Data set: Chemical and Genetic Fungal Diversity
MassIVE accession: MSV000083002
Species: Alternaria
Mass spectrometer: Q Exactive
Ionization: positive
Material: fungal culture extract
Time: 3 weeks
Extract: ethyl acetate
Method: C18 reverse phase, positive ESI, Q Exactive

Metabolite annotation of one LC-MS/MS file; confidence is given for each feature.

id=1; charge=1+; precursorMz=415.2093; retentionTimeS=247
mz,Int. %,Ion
415.2089,100,precursor
261.1462,27,C14H22NaO3+
313.0706,12,
245.1512,5,C14H22NaO2+
58.0654,3,
160.0757,3,
262.1495,3,
341.1385,3,
169.0607,2,
343.1517,2,C18H24NaO5+ (C4H8O lost)
243.1357,2,C14H20NaO2+
177.0523,2,C8H10NaO3+
298.0468,2,
141.0658,2,
312.1707,1,
193.0472,1,C8H10NaO4+
397.1987,1,C22H30NaO5+ (H2O lost)
225.1603,1,
238.1548,1,
217.0982,1,
189.0888,1,
253.1550,1,
C22H32NaO6+; most likely C22H32O6 as [M+Na]+. No structure assigned.

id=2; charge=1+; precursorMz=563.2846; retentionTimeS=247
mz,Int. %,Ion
311.2008,100,C21H27O2+
545.2745,93,C30H41O9+ (H2O lost)
563.2838,81,precursor
293.1900,80,C21H25O+
85.0648,74,C5H9O+
113.0598,69,C6H9O2+
405.2424,66,C27H33O3+
423.2531,47,C27H35O4+
487.2328,33,C27H35O8+ (C3H8O2 lost)
309.1851,28,C21H25O2+
95.0492,27,C6H7O+
159.1169,27,C12H15+
169.1012,26,C13H13+
67.0544,25,C5H7+
387.2319,24,C27H31O2+
275.1796,24,C21H23+
161.0962,23,C11H13O+
415.2116,23,C24H31O6+
347.2002,21,
123.0805,19,C8H11O+
546.2783,17,
291.1741,16,C21H23O+
Tentative composition C30H43O10+.

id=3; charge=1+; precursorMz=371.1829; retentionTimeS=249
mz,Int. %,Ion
371.1831,100,precursor
231.1357,37,C13H20NaO2+
153.0548,4,C8H9O3+
232.1395,3,
339.1951,3,
125.0598,3,C7H9O2+
311.1999,2,
261.1643,2,
307.1695,2,
185.1325,2,C14H17+
147.0652,2,C6H11O4+
293.1906,2,
213.1256,2,C13H18NaO+
129.0548,2,C6H9O3+
279.1746,2,C20H23O+ (H5NaO4 lost)
219.1174,2,C17H15+
145.1014,2,C11H13+
187.1481,2,C14H19+
111.0442,2,C6H7O2+
251.1431,1,
197.1325,1,
237.1281,1,
C20H28NaO5+; most likely C20H28O5 as [M+Na]+. No structure assigned.

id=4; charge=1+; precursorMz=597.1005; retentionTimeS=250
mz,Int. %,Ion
597.1005,100,precursor
491.1101,12,C28H20NaO7+
553.1108,8,C29H22NaO10+ (CO2 lost)
579.0895,8,C30H20NaO11+ (H2O lost)
399.2144,7,
535.1005,6,C29H20NaO9+ (CH2O3 lost)
273.0760,5,C15H13O5+
347.0435,4,
551.0956,3,C29H20NaO10+ (CH2O2 lost)
517.0892,3,C29H18NaO8+ (CH4O4 lost)
333.0368,2,C17H10NaO6+
269.0429,2,C13H10NaO5+
319.0258,2,
334.0450,2,C17H11NaO6+•
245.1514,2,
492.1138,2,
289.0720,2,
261.0746,2,
400.2150,2,
235.0419,2,
507.1049,2,C28H20NaO8+ (C2H2O4 lost)
243.0649,2,C14H11O4+
C30H22NaO12+; most likely C30H22O12 as [M+Na]+. No structure assigned.

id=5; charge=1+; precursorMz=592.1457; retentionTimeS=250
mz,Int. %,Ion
557.1076,100,C30H21O11+ (H2O + NH3 lost)
485.1235,46,C28H21O8+
339.0499,45,C18H11O7+
513.1183,38,C29H21O9+ (CH5NO3 lost)
191.0704,32,C11H11O3+
511.1026,32,C29H19O9+ (CH7NO3 lost)
311.0549,29,C17H11O6+
287.0549,28,C15H11O6+
495.1076,23,C29H19O8+ (CH7NO4 lost)
539.0984,23,C30H19O10+ (2 H2O + NH3 lost)
235.0600,22,C12H11O5+
467.1133,19,C28H19O7+
531.1288,18,C29H23O10+ (CH3NO2 lost)
273.0760,18,C15H13O5+
558.1113,17,
198.1126,16,C10H16NO3+
439.1198,10,
283.0600,10,C16H11O5+
575.1245,10,
231.0648,10,C13H11O4+
309.0399,10,C17H9O6+
483.1094,9,C28H19O8+
C30H26NO12+; most likely C30H22O12 as [M+NH4]+. No structure assigned.
